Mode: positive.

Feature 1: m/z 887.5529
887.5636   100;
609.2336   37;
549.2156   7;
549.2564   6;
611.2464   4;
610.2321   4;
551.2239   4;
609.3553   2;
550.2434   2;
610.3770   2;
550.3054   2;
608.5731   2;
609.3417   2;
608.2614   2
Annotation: No confident match or formula. Observed at 19.4 min.

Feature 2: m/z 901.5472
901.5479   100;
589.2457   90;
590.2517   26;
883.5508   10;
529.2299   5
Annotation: Not annotated. Observed at 19.3 min.

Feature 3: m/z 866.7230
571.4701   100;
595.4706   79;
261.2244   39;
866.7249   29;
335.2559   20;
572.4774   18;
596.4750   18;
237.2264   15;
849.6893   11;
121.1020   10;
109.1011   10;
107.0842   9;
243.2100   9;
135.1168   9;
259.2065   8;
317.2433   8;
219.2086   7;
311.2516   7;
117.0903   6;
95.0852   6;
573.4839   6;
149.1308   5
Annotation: Level 3: TG 52:7 | C55H92O6 | [M+NH4]+. Observed at 19.3 min.
Peaks: 866.7249: C55H96NO6+ precursor | 849.6893: C55H93O6+ (NH3 lost) | 595.4706: C39H63O4+ | 573.4839: C37H65O4+ | 572.4774: C37H64O4+• | 571.4701: C37H63O4+ | 335.2559: C21H35O3+ | 243.2100: C18H27+ | 219.2086: C16H27+ | 149.1308: C11H17+ | 135.1168: C10H15+ | 117.0903: C6H13O2+ | 109.1011: C8H13+ | 107.0842: C8H11+ | 95.0852: C7H11+

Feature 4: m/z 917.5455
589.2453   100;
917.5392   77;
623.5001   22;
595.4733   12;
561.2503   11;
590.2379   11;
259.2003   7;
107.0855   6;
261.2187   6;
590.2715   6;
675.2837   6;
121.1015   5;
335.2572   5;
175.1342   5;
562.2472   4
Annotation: Not annotated. Observed at 19.3 min.

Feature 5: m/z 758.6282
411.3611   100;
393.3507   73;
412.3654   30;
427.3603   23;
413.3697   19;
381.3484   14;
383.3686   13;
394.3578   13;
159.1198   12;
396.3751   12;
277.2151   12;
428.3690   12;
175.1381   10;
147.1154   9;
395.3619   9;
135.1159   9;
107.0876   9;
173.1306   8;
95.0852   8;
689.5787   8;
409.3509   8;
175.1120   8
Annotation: Composition C47H84NO6+; not identified further. (p = 0.90). Observed at 19.3 min.
Peaks: 428.3690: C25H50NO4+ | 411.3611: C29H47O+ | 394.3578: C29H46+• | 393.3507: C29H45+ | 381.3484: C28H45+ | 277.2151: C18H29O2+ | 173.1306: C13H17+ | 147.1154: C11H15+ | 135.1159: C10H15+ | 95.0852: C7H11+

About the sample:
Organism: Euphorbia amygdaloides
Instrument: Maxis II q-TOF
Preparation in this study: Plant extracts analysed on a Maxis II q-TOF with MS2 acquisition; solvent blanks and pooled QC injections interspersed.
Dataset: Various plant parts
MassIVE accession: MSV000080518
